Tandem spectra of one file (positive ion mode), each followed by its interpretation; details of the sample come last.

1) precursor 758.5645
{"peaks": {"78.922": 4, "86.099": 4, "184.073": [100, "C5H15NO4P+"], "185.077": 11, "758.571": [13, "C42H81NO8P+ precursor"]}}
Annotation?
Level 3: PC 34:2 | C42H80NO8P | [M+H]+. RT = 20.4 min

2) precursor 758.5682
{"peaks": {"86.096": [7, "C5H12N+"], "184.073": [100, "C5H15NO4P+"], "185.075": 19, "758.576": [13, "C42H81NO8P+ precursor"]}}
What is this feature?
PC 34:2, C42H80NO8P, [M+H]+; phosphatidylcholine by its class-specific fragments. RT = 20.8 min

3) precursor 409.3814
{"peaks": {"69.070": [19, "C5H9+"], "81.070": [48, "C6H9+"], "93.070": [21, "C7H9+"], "95.085": [100, "C7H11+"], "109.101": [50, "C8H13+"], "119.085": [18, "C9H11+"], "121.102": [14, "C9H13+"], "135.116": [22, "C10H15+"], "137.132": [85, "C10H17+"], "138.136": 15, "149.132": [24, "C11H17+"], "151.148": [17, "C11H19+"], "177.165": 11, "189.164": [11, "C14H21+"], "217.199": 13, "257.231": 16, "285.256": [11, "C21H33+ (loss of C9H16)"], "409.382": [42, "C30H49+ precursor"]}}
Identity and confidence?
The ion is C30H49+. Confidence 1.00. RT = 20.2 min

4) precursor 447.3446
{"peaks": {"45.032": 6, "57.034": [7, "C3H5O+"], "70.073": 6, "123.081": [6, "C8H11O+"], "123.115": 7, "137.060": [5, "C8H9O2+"], "137.130": 5, "151.076": [100, "C9H11O2+"], "152.081": 15, "159.081": 8, "165.017": 6, "165.986": 5, "167.069": [19, "C9H11O3+"], "232.009": 5, "237.115": 9, "371.287": 6, "411.335": 5, "429.340": 9}}
Identity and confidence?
The ion is C28H47O4+. Likely class: Prenol lipids. Confidence 0.92. RT = 21.8 min.
Chance of each structure for C28H46O4 [M+H]+: 20% 13'-Carboxy-gamma-tocopherol, Cc1c(O)cc2c(c1C)OC(C)(CCCC(C)CCCC(C)CCCC(C)C(=O)O)CC2; 6% COc1cc(C)c2c(c1)CCC(C)(CCCC(C)CCCC(C)CCCC(C)C(=O)O)O2; 74% not listed

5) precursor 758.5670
{"peaks": {"104.107": [5, "C5H14NO+"], "184.074": [100, "C12H10NO+"], "185.077": 9, "186.081": 5, "758.577": 13}}
What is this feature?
Level 3: PC 34:2 | C42H80NO8P | [M+H]+. Sum composition; the individual chains are not resolved. RT = 20.2 min

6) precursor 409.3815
{"peaks": {"67.055": 27, "69.070": [35, "C5H9+"], "77.039": [13, "C6H5+"], "81.070": [50, "C6H9+"], "83.049": 12, "93.070": [26, "C7H9+"], "95.085": [97, "C7H11+"], "97.102": 14, "107.085": [17, "C8H11+"], "109.100": [44, "C8H13+"], "123.116": [31, "C9H15+"], "135.115": 22, "137.132": [100, "C10H17+"], "151.149": [17, "C11H19+"], "159.116": [25, "C12H15+"], "163.147": [26, "C12H19+"], "229.189": 18, "409.383": [60, "C30H49+ precursor"]}}
What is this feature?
The ion is C30H49+. Confidence 1.00. RT = 21.0 min

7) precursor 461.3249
{"peaks": {"55.056": 6, "69.070": [28, "C5H9+"], "81.071": 5, "95.085": [11, "C7H11+"], "111.080": [7, "C7H11O+"], "137.058": 11, "138.066": 4, "139.111": [7, "C9H15O+"], "145.101": [4, "C11H13+"], "151.075": [7, "C9H11O2+"], "165.055": 5, "166.060": 6, "167.069": [100, "C9H11O3+"], "167.146": 5, "335.221": [4, "C20H31O4+ (loss of C8H14O)"], "443.315": [18, "C28H43O4+ (loss of H2O)"], "444.312": 6, "461.322": [31, "C28H45O5+ precursor"]}}
Identity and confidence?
The ion is C28H45O5+. Confidence 0.94. RT = 20.5 min

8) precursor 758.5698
{"peaks": {"124.998": 4, "184.073": [100, "C5H15NO4P+"], "185.075": 11, "758.574": [13, "C42H81NO8P+ precursor"]}}
Identity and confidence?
Level 3: PC 34:2 | C42H80NO8P | [M+H]+. RT = 22.5 min

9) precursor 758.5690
{"peaks": {"104.107": [4, "C5H14NO+"], "184.073": [100, "C5H15NO4P+"], "185.074": 10, "758.568": [12, "C42H81NO8P+ precursor"]}}
Annotation?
[M+H]+ of PC 34:2, C42H80NO8P (rule-based lipid annotation). RT = 21.9 min

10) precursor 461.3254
{"peaks": {"55.054": [6, "C4H7+"], "69.070": [18, "C5H9+"], "81.072": 5, "93.069": [4, "C7H9+"], "95.085": [4, "C7H11+"], "109.100": [5, "C8H13+"], "111.116": [7, "C8H15+"], "121.101": [4, "C9H13+"], "137.060": 10, "139.111": [4, "C9H15O+"], "151.075": [9, "C9H11O2+"], "165.053": [10, "C9H9O3+"], "167.070": [100, "C9H11O3+"], "191.104": 5, "425.308": 5, "443.319": 10, "461.325": [35, "C28H45O5+ precursor"]}}
What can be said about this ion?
The ion is C28H45O5+. Confidence 0.97. RT = 20.6 min

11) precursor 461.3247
{"peaks": {"55.054": [6, "C4H7+"], "67.055": [4, "C5H7+"], "69.070": [15, "C5H9+"], "81.069": [8, "C6H9+"], "83.085": [9, "C6H11+"], "93.069": [11, "C7H9+"], "95.085": [4, "C7H11+"], "109.101": [5, "C8H13+"], "135.117": [5, "C10H15+"], "137.131": 8, "149.060": 6, "165.055": [5, "C9H9O3+"], "167.070": [100, "C9H11O3+"], "168.074": 5, "443.323": 10, "461.328": [32, "C28H45O5+ precursor"]}}
What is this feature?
The ion is C28H45O5+. Confidence 0.97. RT = 20.6 min

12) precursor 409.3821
{"peaks": {"81.070": [58, "C6H9+"], "91.055": [16, "C7H7+"], "93.071": 18, "95.085": [86, "C7H11+"], "96.087": 18, "105.070": [20, "C8H9+"], "109.101": [52, "C8H13+"], "119.087": 16, "123.115": 19, "131.084": 15, "135.116": [15, "C10H15+"], "137.132": [100, "C10H17+"], "147.114": 30, "161.133": [16, "C12H17+"], "163.150": 24, "217.196": 16, "257.227": [15, "C19H29+ (loss of C11H20)"], "409.380": [42, "C30H49+ precursor"]}}
Identity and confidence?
The ion is C30H49+. Confidence 1.00. RT = 20.0 min

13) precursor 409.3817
{"peaks": {"81.069": [40, "C6H9+"], "93.072": 22, "95.086": [100, "C7H11+"], "97.101": [13, "C7H13+"], "105.071": 17, "107.085": [24, "C8H11+"], "109.099": 11, "121.104": 15, "123.116": [43, "C9H15+"], "133.100": 14, "135.116": [42, "C10H15+"], "137.131": [87, "C10H17+"], "145.102": [12, "C11H13+"], "147.114": 15, "149.132": [31, "C11H17+"], "163.146": 20, "203.179": [12, "C15H23+"], "409.382": [50, "C30H49+ precursor"]}}
Which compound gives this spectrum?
The ion is C30H49+. Confidence 1.00. RT = 20.2 min

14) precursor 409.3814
{"peaks": {"69.070": [27, "C5H9+"], "77.943": 9, "81.069": [37, "C6H9+"], "82.071": 11, "93.069": [14, "C7H9+"], "95.086": [100, "C7H11+"], "105.071": 12, "107.087": 18, "109.102": [40, "C8H13+"], "119.089": 11, "121.126": 14, "124.122": 15, "137.133": [82, "C10H17+"], "145.104": 12, "151.146": 16, "189.165": 13, "203.174": 10, "260.240": 11}}
What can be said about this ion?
The ion is C30H49+. Confidence 0.98. RT = 21.2 min.
Chance of each structure for C30H50O [M+H-H2O]+: 22% 3-Epilupeol, C=C(C)C1CCC2(C)CCC3(C)C(CCC4C5(C)CCC(O)C(C)(C)C5CCC43C)C12; 78% not listed

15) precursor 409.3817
{"peaks": {"57.071": 20, "67.055": 17, "81.071": 53, "93.069": [32, "C7H9+"], "95.085": [100, "C7H11+"], "97.099": 15, "107.089": 18, "121.101": [25, "C9H13+"], "123.117": [37, "C9H15+"], "135.044": 14, "137.133": [96, "C10H17+"], "138.134": 25, "151.147": [24, "C11H19+"], "175.146": 15, "189.162": 19, "259.242": [25, "C19H31+ (loss of C11H18)"], "271.242": [16, "C20H31+ (loss of C10H18)"], "409.381": [22, "C30H49+ precursor"]}}
Which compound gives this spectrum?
The ion is C30H49+. Confidence 0.97. RT = 20.6 min.
Chance of each structure: 4% cycloartenol, CC(C)=CCCC(C)C1CCC2(C)C3CCC4C(C)(C)C(O)CCC45CC35CCC12C as [M+H-H2O]+; 3% C=C(CCC=C(C)CCC=C(C)C)C1CC=C(CCC=C(C)CCC=C(C)C)CC1 as [M+H]+; 3% obtusifoliol, C=C(CCC(C)C1CCC2(C)C3=C(CCC12C)C1(C)CCC(O)C(C)C1CC3)C(C)C as [M+H-H2O]+; 90% not listed

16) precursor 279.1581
{"peaks": {"57.070": [60, "C4H9+"], "58.075": 13, "77.038": [14, "C6H5+"], "93.033": [10, "C6H5O+ (loss of C10H18O3)"], "95.048": [9, "C6H7O+ (loss of C10H16O3)"], "96.089": 11, "119.085": [18, "C9H11+ (loss of C7H12O4)"], "121.030": 9, "131.086": 10, "145.102": [10, "C11H13+ (loss of C5H10O4)"], "148.850": 8, "149.022": [100, "C8H5O3+ (loss of C8H18O)"], "150.027": 9, "151.043": 7, "159.049": 11, "167.035": 8, "183.034": 8, "219.215": 8}}
Identity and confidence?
Likely formula C16H22O4 ([M+H]+, ion C16H23O4+). Likely class: Benzene and substituted derivatives. Confidence 0.90. RT = 20.3 min.
Chance of each structure for C16H22O4 [M+H]+: 26% Diisobutyl phthalate, CC(C)COC(=O)c1ccccc1C(=O)OCC(C)C; 7% O=C1CCC2(CC1)OOC1(O2)C2CC3CC(C2)CC1C3; 6% Dibutyl phthalate, CCCCOC(=O)c1ccccc1C(=O)OCCCC; 3% Butyl isobutyl phthalate, CCCCOC(=O)c1ccccc1C(=O)OCC(C)C; 58% not listed

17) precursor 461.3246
{"peaks": {"69.070": [36, "C5H9+"], "81.071": [22, "C6H9+"], "107.086": [11, "C8H11+"], "109.064": [13, "C7H9O+"], "109.103": 12, "137.133": [9, "C10H17+"], "138.064": 11, "163.068": 10, "164.879": 9, "167.070": [100, "C9H11O3+"], "168.069": 12, "169.078": 9, "171.117": [12, "C13H15+"], "313.179": 9, "425.299": 14, "427.317": 10, "445.327": 20, "461.331": [37, "C28H45O5+ precursor"]}}
Best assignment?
The ion is C28H45O5+. Confidence 0.90. RT = 20.5 min

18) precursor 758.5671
{"peaks": {"166.063": [5, "C5H13NO3P+"], "184.073": [100, "C5H15NO4P+"], "184.103": 4, "185.078": 10, "758.574": [13, "C42H81NO8P+ precursor"]}}
What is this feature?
phosphatidylcholine; PC 34:2; C42H80NO8P; [M+H]+. RT = 21.9 min

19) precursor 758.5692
{"peaks": {"86.097": [4, "C5H12N+"], "124.999": [10, "C2H6O4P+"], "184.073": [100, "C5H15NO4P+"], "185.076": 11, "758.575": [10, "C42H81NO8P+ precursor"]}}
Best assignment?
Lipid: PC 34:2 (C42H80NO8P, [M+H]+). RT = 21.5 min

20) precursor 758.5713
{"peaks": {"86.096": [4, "C5H12N+"], "124.999": [9, "C2H6O4P+"], "184.074": [100, "C5H15NO4P+"], "185.075": 16, "758.575": [25, "C42H81NO8P+ precursor"]}}
Annotation?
[M+H]+ of PC 34:2, C42H80NO8P; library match, given at the level the spectrum supports. Class: phosphatidylcholine. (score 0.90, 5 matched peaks). RT = 20.0 min

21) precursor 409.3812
{"peaks": {"57.072": 18, "69.070": [28, "C5H9+"], "81.069": [68, "C6H9+"], "95.085": [98, "C7H11+"], "95.106": 11, "107.089": 11, "109.101": [41, "C8H13+"], "121.098": 10, "123.116": [26, "C9H15+"], "135.117": [40, "C10H15+"], "137.133": [100, "C10H17+"], "147.115": 11, "161.136": 11, "189.163": [14, "C14H21+"], "192.183": 13, "229.188": 14, "325.288": [10, "C24H37+ (loss of C6H12)"], "409.384": [35, "C30H49+ precursor"]}}
What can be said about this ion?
The ion is C30H49+. Confidence 1.00. RT = 20.0 min

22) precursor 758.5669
{"peaks": {"86.097": [7, "C5H12N+"], "184.073": [100, "C5H15NO4P+"], "185.072": 12, "758.574": [12, "C42H81NO8P+ precursor"]}}
Annotation?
Fragments are those of a phosphatidylcholine. Mass fits PC 34:2, C42H80NO8P, as [M+H]+. RT = 20.5 min

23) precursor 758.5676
{"peaks": {"86.096": [6, "C5H12N+"], "180.939": 4, "184.073": [100, "C5H15NO4P+"], "185.079": 16, "758.573": [14, "C42H81NO8P+ precursor"]}}
What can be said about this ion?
phosphatidylcholine; PC 34:2; C42H80NO8P; [M+H]+. RT = 21.2 min

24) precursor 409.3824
{"peaks": {"81.070": [56, "C6H9+"], "93.070": [24, "C7H9+"], "95.085": [83, "C7H11+"], "107.086": [17, "C8H11+"], "109.100": [49, "C8H13+"], "119.085": [32, "C9H11+"], "121.101": [37, "C9H13+"], "133.098": 19, "135.116": [24, "C10H15+"], "137.131": [100, "C10H17+"], "149.132": [15, "C11H17+"], "161.130": 23, "175.146": 27, "215.177": 27, "231.210": [24, "C17H27+ (loss of C13H22)"], "257.224": [15, "C19H29+ (loss of C11H20)"], "259.246": 25, "409.383": [41, "C30H49+ precursor"]}}
What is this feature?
The ion is C30H49+. Confidence 1.00. RT = 20.8 min

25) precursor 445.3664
{"peaks": {"57.069": [9, "C4H9+"], "71.048": 9, "80.049": 9, "105.091": [9, "C5H13O2+"], "109.101": [11, "C8H13+"], "127.165": 13, "129.069": [10, "C10H9+"], "137.096": [10, "C9H13O+"], "137.113": 11, "138.097": 10, "163.114": 14, "164.082": [10, "C10H12O2+•"], "165.091": [100, "C10H13O2+"], "165.130": 12, "205.123": 18, "216.120": 15, "427.362": 14, "445.360": 11}}
What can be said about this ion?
The ion is C29H49O3+. Likely class: Prenol lipids. Confidence 0.97. RT = 20.1 min

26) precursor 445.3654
{"peaks": {"55.055": [12, "C4H7+"], "57.070": [7, "C4H9+"], "81.069": [14, "C6H9+"], "83.086": [13, "C6H11+"], "100.093": 7, "109.102": 7, "137.093": 9, "137.132": [7, "C10H17+"], "149.057": 7, "159.120": 7, "161.094": 7, "165.090": [100, "C10H13O2+"], "167.071": 25, "169.196": 7, "177.088": 10, "191.104": 12, "201.126": [7, "C14H17O+"], "205.125": 7}}
Best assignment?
The ion is C29H49O3+. Likely class: Prenol lipids. Confidence 0.98. RT = 20.0 min

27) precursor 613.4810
{"peaks": {"69.069": [17, "C5H9+"], "79.056": 19, "81.070": [34, "C6H9+"], "95.086": [40, "C7H11+"], "109.102": 12, "119.086": [22, "C9H11+"], "123.117": [11, "C9H15+"], "131.085": [15, "C10H11+"], "133.101": [29, "C10H13+"], "135.114": 19, "147.114": 12, "149.130": 10, "159.116": [16, "C12H15+"], "161.132": [21, "C12H17+"], "187.148": [17, "C14H19+"], "335.260": 10, "337.275": 11, "613.485": [100, "C39H65O5+ precursor"]}}
Best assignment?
The ion is C39H65O5+. Confidence 0.98. RT = 22.8 min

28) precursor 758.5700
{"peaks": {"184.073": [100, "C5H15NO4P+"], "185.078": 9, "758.569": [12, "C42H81NO8P+ precursor"]}}
Best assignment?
[M+H]+ of PC 34:2, C42H80NO8P (rule-based lipid annotation). RT = 22.8 min

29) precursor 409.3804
{"peaks": {"57.070": [20, "C4H9+"], "69.071": 15, "81.069": [34, "C6H9+"], "83.085": [17, "C6H11+"], "95.087": 40, "107.085": [14, "C8H11+"], "109.101": [23, "C8H13+"], "111.116": [13, "C8H15+"], "121.102": 17, "137.133": [100, "C10H17+"], "149.132": [15, "C11H17+"], "161.132": [24, "C12H17+"], "164.148": 12, "177.167": 13, "189.165": 10, "191.177": 14, "193.192": 10, "409.383": [31, "C30H49+ precursor"]}}
Annotation?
The ion is C30H49+. Confidence 0.96. RT = 20.8 min.
Chance of each structure: 11% obtusifoliol, C=C(CCC(C)C1CCC2(C)C3=C(CCC12C)C1(C)CCC(O)C(C)C1CC3)C(C)C as [M+H-H2O]+; 6% C=C(C)C1CCC2(C)CCC3(C)C(CCC4C5(C)CCC(=C(C)C)C5CCC43C)C12 as [M+H]+; 83% not listed

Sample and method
Organism: Nepenthes x ventrata
Mass spectrometer: Bruker Daltonics maXis series
Preparation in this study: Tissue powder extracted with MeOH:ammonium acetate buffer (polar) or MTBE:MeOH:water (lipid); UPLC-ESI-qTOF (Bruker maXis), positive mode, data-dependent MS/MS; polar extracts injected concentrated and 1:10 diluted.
Run details: method: concentrated injection, positive mode; material: leaf blade; time: 72 h; extract: polar (methanol buffer); treatment: untreated (no prey)
Data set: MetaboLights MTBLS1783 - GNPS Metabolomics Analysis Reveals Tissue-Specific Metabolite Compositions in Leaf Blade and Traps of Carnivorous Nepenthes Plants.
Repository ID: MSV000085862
